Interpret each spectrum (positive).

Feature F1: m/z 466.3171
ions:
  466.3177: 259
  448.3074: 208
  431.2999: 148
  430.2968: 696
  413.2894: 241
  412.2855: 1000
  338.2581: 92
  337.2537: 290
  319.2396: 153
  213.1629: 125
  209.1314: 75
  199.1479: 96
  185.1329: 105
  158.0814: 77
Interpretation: glycocholic acid, C26H43NO6, [M+H]+, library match (level 2). SMILES CC(CCC(=O)NCC(=O)O)C1CCC2C3C(O)CC4CC(O)CCC4(C)C3CC(O)C12C. Elutes at 6.1 min.
Peaks: 158.0814 = C7H12NO3+ (piece *C(C)CCC(=O)NCC(=O)O) | 185.1329 = C14H17+ | 199.1479 = C15H19+ | 209.1314 = C16H17+ | 213.1629 = C16H21+ | 337.2537 = C24H33O+ | 412.2855 = C26H38NO3+ loss of 3 H2O | 430.2968 = C26H40NO4+ loss of 2 H2O | 448.3074 = C26H42NO5+ loss of H2O | 466.3177 = C26H44NO6+ (precursor)

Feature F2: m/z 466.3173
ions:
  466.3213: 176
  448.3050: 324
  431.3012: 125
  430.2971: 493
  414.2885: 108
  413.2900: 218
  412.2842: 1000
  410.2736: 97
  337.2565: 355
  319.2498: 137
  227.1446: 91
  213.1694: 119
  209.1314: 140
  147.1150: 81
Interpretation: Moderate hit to glycocholic acid, CC(CCC(=O)NCC(=O)O)C1CCC2C3C(O)CC4CC(O)CCC4(C)C3CC(O)C12C; C26H43NO6 as [M+H]+. The formula is firmer than the structure. (Steroids and steroid derivatives). Elutes at 6.1 min.
Peaks: 209.1314 = C16H17+ | 227.1446 = C16H19O+ | 337.2565 = C17H37O6+ | 412.2842 = C26H38NO3+ loss of 3 H2O | 430.2971 = C26H40NO4+ loss of 2 H2O | 448.3050 = C26H42NO5+ loss of H2O | 466.3213 = C26H44NO6+ (precursor)

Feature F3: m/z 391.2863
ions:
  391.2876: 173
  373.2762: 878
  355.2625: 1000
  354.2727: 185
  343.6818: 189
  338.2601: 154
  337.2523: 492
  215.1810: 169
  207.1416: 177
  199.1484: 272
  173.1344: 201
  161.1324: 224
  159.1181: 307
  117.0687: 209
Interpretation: The ion is C24H39O4+. Likely class: Steroids and steroid derivatives. Confidence 0.99. Elutes at 6.1 min.
Peaks: 159.1181 = C12H15+ | 161.1324 = C12H17+ | 199.1484 = C15H19+ | 215.1810 = C16H23+ | 337.2523 = C24H33O+ loss of 3 H2O | 338.2601 = C24H34O+• | 355.2625 = C24H35O2+ loss of 2 H2O | 373.2762 = C24H37O3+ loss of H2O

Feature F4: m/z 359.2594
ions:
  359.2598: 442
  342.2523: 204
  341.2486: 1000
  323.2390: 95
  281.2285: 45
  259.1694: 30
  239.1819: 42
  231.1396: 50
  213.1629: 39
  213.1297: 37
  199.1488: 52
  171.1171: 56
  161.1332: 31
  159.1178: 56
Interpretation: The ion is C23H35O3+. Likely class: Steroids and steroid derivatives. Confidence 1.00. Elutes at 6.1 min.
Peaks: 159.1178 = C12H15+ | 171.1171 = C13H15+ | 199.1488 = C15H19+ | 231.1396 = C15H19O2+ | 281.2285 = C21H29+ loss of C2H6O3 | 323.2390 = C23H31O+ loss of 2 H2O | 341.2486 = C23H33O2+ loss of H2O | 359.2598 = C23H35O3+ (precursor)

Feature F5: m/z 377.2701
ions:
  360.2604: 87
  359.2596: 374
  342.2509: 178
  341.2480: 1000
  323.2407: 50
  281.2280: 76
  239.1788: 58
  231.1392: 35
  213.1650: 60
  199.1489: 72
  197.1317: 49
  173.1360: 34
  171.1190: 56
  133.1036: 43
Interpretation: The ion is C23H37O4+. Likely class: Steroids and steroid derivatives. Confidence 0.99. Elutes at 6.1 min.
Peaks: 197.1317 = C15H17+ | 199.1489 = C15H19+ | 213.1650 = C16H21+ | 281.2280 = C21H29+ loss of C2H8O4 | 341.2480 = C23H33O2+ loss of 2 H2O | 359.2596 = C23H35O3+ loss of H2O

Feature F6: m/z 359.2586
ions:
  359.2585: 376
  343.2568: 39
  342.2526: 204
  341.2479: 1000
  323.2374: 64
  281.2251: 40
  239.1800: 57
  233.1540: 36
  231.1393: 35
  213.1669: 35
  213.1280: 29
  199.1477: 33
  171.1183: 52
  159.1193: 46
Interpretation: The ion is C23H35O3+. Likely class: Steroids and steroid derivatives. Confidence 1.00. Elutes at 6.1 min.
Peaks: 171.1183 = C13H15+ | 239.1800 = C18H23+ | 323.2374 = C23H31O+ loss of 2 H2O | 341.2479 = C23H33O2+ loss of H2O | 359.2585 = C23H35O3+ (precursor)

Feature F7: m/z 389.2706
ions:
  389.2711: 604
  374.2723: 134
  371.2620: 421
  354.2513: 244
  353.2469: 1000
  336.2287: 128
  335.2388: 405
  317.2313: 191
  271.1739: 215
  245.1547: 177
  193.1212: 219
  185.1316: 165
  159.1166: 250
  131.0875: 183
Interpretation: The ion is C24H37O4+. Likely class: Steroids and steroid derivatives. Confidence 0.98. Elutes at 6.2 min.
Peaks: 159.1166 = C12H15+ | 185.1316 = C14H17+ | 193.1212 = C12H17O2+ | 245.1547 = C16H21O2+ | 335.2388 = C24H31O+ loss of 3 H2O | 336.2287 = C20H32O4+• | 353.2469 = C24H33O2+ loss of 2 H2O | 389.2711 = C24H37O4+ (precursor)
Structure candidates, most likely first: 3,12-Diketocholanic acid, CC(CCC(=O)O)C1CCC2C3CCC4CC(=O)CCC4(C)C3CC(=O)C12C as [M+H]+, p=0.25 | 7-Ketodeoxycholic acid, CC(CCC(=O)O)C1CCC2C3C(=O)CC4CC(O)CCC4(C)C3CC(O)C12C as [M+H-H2O]+, p=0.03 | other, p=0.72

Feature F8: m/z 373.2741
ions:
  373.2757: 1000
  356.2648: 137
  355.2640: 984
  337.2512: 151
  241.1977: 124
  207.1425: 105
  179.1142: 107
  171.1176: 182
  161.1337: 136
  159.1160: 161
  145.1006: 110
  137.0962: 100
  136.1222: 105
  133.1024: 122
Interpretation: The ion is C24H37O3+. Confidence 1.00. Elutes at 6.3 min.
Peaks: 133.1024 = C10H13+ | 137.0962 = C9H13O+ | 145.1006 = C11H13+ | 159.1160 = C12H15+ | 161.1337 = C12H17+ | 171.1176 = C13H15+ | 337.2512 = C24H33O+ loss of 2 H2O | 355.2640 = C24H35O2+ loss of H2O | 373.2757 = C24H37O3+ (precursor)

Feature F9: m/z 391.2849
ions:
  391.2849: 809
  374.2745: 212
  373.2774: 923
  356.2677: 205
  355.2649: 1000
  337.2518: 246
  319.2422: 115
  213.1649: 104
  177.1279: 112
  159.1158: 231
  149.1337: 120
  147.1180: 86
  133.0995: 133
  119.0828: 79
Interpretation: The ion is C24H39O4+. Confidence 0.99. Elutes at 6.3 min.
Peaks: 147.1180 = C11H15+ | 149.1337 = C11H17+ | 159.1158 = C12H15+ | 177.1279 = C12H17O+ | 213.1649 = C16H21+ | 319.2422 = C24H31+ loss of H8O4 | 337.2518 = C24H33O+ loss of 3 H2O | 355.2649 = C24H35O2+ loss of 2 H2O | 373.2774 = C24H37O3+ loss of H2O | 391.2849 = C24H39O4+ (precursor)

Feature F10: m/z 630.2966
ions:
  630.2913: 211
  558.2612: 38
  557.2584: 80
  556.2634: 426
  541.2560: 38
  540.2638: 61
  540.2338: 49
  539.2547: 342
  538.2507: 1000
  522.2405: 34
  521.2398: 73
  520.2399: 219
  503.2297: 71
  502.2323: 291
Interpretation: Unknown. Elutes at 6.3 min.

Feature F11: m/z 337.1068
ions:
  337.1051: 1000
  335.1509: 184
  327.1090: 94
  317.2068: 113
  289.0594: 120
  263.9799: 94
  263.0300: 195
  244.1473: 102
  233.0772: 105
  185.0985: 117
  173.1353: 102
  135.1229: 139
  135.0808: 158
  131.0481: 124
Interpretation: Unknown. Elutes at 6.5 min.

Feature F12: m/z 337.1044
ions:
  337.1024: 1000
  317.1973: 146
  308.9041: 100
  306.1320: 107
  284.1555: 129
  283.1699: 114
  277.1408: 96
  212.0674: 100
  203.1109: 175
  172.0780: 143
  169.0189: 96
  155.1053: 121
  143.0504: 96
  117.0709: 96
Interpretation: Not annotated. Elutes at 6.6 min.

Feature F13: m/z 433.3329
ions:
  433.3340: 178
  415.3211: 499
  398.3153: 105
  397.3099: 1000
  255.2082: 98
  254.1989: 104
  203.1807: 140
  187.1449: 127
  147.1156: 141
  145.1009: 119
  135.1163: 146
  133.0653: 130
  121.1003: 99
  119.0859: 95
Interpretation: The ion is C27H45O4+. Likely class: Steroids and steroid derivatives. Confidence 1.00. Elutes at 6.8 min.
Peaks: 119.0859 = C9H11+ | 121.1003 = C9H13+ | 133.0653 = C9H9O+ | 135.1163 = C10H15+ | 145.1009 = C11H13+ | 203.1807 = C15H23+ | 397.3099 = C27H41O2+ loss of 2 H2O | 415.3211 = C27H43O3+ loss of H2O

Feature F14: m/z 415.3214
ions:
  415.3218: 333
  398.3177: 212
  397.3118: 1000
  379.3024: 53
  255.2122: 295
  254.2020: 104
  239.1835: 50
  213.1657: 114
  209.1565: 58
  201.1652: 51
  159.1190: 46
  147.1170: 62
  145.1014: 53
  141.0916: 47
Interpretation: The ion is C27H43O3+. Likely class: Steroids and steroid derivatives. Confidence 1.00. Elutes at 6.8 min.
Peaks: 141.0916 = C8H13O2+ | 145.1014 = C11H13+ | 147.1170 = C11H15+ | 201.1652 = C15H21+ | 213.1657 = C16H21+ | 254.2020 = C19H26+• | 255.2122 = C19H27+ | 379.3024 = C27H39O+ loss of 2 H2O | 397.3118 = C27H41O2+ loss of H2O | 415.3218 = C27H43O3+ (precursor)

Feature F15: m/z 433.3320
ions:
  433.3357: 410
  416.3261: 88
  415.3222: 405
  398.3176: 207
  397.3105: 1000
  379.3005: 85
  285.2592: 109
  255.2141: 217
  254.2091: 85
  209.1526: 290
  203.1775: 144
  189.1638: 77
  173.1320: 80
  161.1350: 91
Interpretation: The ion is C27H45O4+. Confidence 1.00. Elutes at 6.8 min.
Peaks: 173.1320 = C13H17+ | 189.1638 = C14H21+ | 209.1526 = C13H21O2+ | 285.2592 = C21H33+ | 379.3005 = C27H39O+ loss of 3 H2O | 397.3105 = C27H41O2+ loss of 2 H2O | 398.3176 = C27H42O2+• | 415.3222 = C27H43O3+ loss of H2O | 433.3357 = C27H45O4+ (precursor)

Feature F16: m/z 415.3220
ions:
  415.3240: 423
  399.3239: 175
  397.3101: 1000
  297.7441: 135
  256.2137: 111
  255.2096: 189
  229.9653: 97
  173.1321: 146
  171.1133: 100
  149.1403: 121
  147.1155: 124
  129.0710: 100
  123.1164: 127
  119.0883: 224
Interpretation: The ion is C27H43O3+. Likely class: Steroids and steroid derivatives. Confidence 0.99. Elutes at 6.8 min.
Peaks: 123.1164 = C9H15+ | 129.0710 = C10H9+ | 173.1321 = C13H17+ | 255.2096 = C19H27+ | 397.3101 = C27H41O2+ loss of H2O | 415.3240 = C27H43O3+ (precursor)

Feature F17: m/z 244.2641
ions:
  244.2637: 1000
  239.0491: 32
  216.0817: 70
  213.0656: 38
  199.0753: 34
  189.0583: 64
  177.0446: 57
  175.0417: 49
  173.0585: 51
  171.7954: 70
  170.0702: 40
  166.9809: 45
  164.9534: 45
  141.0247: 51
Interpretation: Unknown. Elutes at 7.1 min.

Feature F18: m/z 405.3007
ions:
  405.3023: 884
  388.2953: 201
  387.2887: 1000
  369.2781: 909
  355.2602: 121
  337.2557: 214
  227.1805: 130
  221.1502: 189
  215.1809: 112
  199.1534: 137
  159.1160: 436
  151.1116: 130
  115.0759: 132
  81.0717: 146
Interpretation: The ion is C25H41O4+. Likely class: Steroids and steroid derivatives. Confidence 0.99. Elutes at 7.3 min.
Peaks: 115.0759 = C6H11O2+ | 151.1116 = C10H15O+ | 159.1160 = C12H15+ | 215.1809 = C16H23+ | 227.1805 = C17H23+ | 337.2557 = C24H33O+ loss of CH8O3 | 369.2781 = C25H37O2+ loss of 2 H2O | 387.2887 = C25H39O3+ loss of H2O | 388.2953 = C25H40O3+• | 405.3023 = C25H41O4+ (precursor)

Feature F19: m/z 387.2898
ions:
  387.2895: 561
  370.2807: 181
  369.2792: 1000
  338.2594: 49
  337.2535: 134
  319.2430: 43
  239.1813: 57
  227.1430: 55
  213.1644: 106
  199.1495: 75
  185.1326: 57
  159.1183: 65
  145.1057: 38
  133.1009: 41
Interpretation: The ion is C25H39O3+. Likely class: Steroids and steroid derivatives. Confidence 1.00. Elutes at 7.5 min.
Peaks: 133.1009 = C10H13+ | 159.1183 = C12H15+ | 185.1326 = C14H17+ | 199.1495 = C15H19+ | 213.1644 = C16H21+ | 227.1430 = C16H19O+ | 239.1813 = C18H23+ | 319.2430 = C24H31+ loss of CH8O3 | 337.2535 = C24H33O+ loss of CH6O2 | 369.2792 = C25H37O2+ loss of H2O | 387.2895 = C25H39O3+ (precursor)

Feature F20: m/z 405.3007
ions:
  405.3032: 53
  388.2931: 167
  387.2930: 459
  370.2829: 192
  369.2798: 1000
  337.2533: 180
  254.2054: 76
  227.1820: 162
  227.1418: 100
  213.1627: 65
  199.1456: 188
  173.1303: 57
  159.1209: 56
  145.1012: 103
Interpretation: The ion is C25H41O4+. Confidence 1.00. Elutes at 7.5 min.
Peaks: 145.1012 = C11H13+ | 213.1627 = C16H21+ | 337.2533 = C24H33O+ loss of CH8O3 | 369.2798 = C25H37O2+ loss of 2 H2O | 387.2930 = C25H39O3+ loss of H2O | 405.3032 = C25H41O4+ (precursor)

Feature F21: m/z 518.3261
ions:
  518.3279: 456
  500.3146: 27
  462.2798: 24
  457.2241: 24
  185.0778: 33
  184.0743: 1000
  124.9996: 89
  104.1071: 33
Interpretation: lysophosphatidylcholine; LPC 18:3; C26H48NO7P; [M+H]+. Elutes at 7.6 min.
Peaks: 124.9996 = C2H6O4P+ | 184.0743 = C5H15NO4P+ | 518.3279 = C26H49NO7P+ (precursor)

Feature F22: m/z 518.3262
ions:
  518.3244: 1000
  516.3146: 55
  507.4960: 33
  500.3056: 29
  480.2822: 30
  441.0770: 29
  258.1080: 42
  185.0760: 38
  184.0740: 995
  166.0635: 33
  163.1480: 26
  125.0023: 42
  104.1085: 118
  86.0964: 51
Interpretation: LPC 18:3, C26H48NO7P, [M+H]+; lysophosphatidylcholine by its class-specific fragments. Elutes at 7.6 min.
Peaks: 86.0964 = C5H12N+ | 184.0740 = C5H15NO4P+ | 518.3244 = C26H49NO7P+ (precursor)

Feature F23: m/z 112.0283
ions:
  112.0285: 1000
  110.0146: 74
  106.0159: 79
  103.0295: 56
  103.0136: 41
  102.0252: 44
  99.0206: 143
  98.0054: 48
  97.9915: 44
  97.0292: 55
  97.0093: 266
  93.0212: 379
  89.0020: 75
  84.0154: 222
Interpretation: Unassigned. Elutes at 7.7 min.

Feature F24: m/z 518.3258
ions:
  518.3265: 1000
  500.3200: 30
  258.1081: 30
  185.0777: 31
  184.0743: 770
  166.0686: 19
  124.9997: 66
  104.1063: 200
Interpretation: Lipid: LPC 18:3 (C26H48NO7P, [M+H]+). Elutes at 7.7 min.
Peaks: 104.1063 = C5H14NO+ | 124.9997 = C2H6O4P+ | 184.0743 = C5H15NO4P+ | 518.3265 = C26H49NO7P+ (precursor)

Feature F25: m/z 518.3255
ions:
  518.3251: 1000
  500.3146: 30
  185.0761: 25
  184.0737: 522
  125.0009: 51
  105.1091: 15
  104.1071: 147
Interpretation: LPC 18:3, C26H48NO7P, [M+H]+; lysophosphatidylcholine by its class-specific fragments. The chain is known only by its carbons and double bonds. Elutes at 7.7 min.
Peaks: 104.1071 = C5H14NO+ | 125.0009 = C2H6O4P+ | 184.0737 = C5H15NO4P+ | 500.3146 = C26H47NO6P+ loss of H2O | 518.3251 = C26H49NO7P+ (precursor)

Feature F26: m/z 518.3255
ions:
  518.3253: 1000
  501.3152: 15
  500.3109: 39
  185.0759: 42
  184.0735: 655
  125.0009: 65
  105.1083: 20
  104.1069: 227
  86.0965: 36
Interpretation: [M+H]+ of LPC 18:3, C26H48NO7P (rule-based lipid annotation). Elutes at 7.7 min.
Peaks: 86.0965 = C5H12N+ | 104.1069 = C5H14NO+ | 125.0009 = C2H6O4P+ | 184.0735 = C5H15NO4P+ | 500.3109 = C26H47NO6P+ loss of H2O | 518.3253 = C26H49NO7P+ (precursor)

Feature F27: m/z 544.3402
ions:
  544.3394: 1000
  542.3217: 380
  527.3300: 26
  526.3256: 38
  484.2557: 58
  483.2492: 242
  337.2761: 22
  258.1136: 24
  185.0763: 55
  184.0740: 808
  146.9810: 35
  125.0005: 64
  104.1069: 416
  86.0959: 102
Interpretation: Lipid LPC 20:4 (C28H50NO7P, [M+H]+); chains and positions are not fixed. Confidence 0.93. Elutes at 8.0 min.
Peaks: 86.0959 = C5H12N+ | 104.1069 = C5H14NO+ | 125.0005 = C2H6O4P+ | 184.0740 = C5H15NO4P+ | 544.3394 = C28H51NO7P+ (precursor)

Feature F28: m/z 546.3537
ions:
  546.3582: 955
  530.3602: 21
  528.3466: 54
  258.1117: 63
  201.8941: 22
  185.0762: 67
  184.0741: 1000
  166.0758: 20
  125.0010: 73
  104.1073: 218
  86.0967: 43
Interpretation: lysophosphatidylcholine; LPC 20:3; C28H52NO7P; [M+H]+. Elutes at 8.3 min.
Peaks: 86.0967 = C5H12N+ | 104.1073 = C5H14NO+ | 125.0010 = C2H6O4P+ | 184.0741 = C5H15NO4P+ | 528.3466 = C28H51NO6P+ loss of H2O | 546.3582 = C28H53NO7P+ (precursor)

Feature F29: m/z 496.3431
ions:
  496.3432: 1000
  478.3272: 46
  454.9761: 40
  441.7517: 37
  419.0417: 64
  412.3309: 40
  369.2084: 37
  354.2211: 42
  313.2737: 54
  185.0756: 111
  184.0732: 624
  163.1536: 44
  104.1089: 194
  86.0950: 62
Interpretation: The ion is C24H51NO7P+. Likely class: Glycerophospholipids. Confidence 0.98. Elutes at 8.3 min.
Peaks: 184.0732 = C5H15NO4P+ | 313.2737 = C19H37O3+ | 478.3272 = C24H49NO6P+ loss of H2O | 496.3432 = C24H51NO7P+ (precursor)

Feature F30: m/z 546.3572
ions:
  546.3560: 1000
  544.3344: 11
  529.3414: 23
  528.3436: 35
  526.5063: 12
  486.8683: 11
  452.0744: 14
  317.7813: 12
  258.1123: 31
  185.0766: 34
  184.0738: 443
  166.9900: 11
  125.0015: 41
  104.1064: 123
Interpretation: Lipid: LPC 20:3 (C28H52NO7P, [M+H]+). Elutes at 8.3 min.
Peaks: 104.1064 = C5H14NO+ | 184.0738 = C5H15NO4P+ | 528.3436 = C28H51NO6P+ loss of H2O | 546.3560 = C28H53NO7P+ (precursor)

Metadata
Sample origin: Mus musculus
MS platform: maXis
Treatment: poly I:C, no Streptococcus
Material: liver
Study: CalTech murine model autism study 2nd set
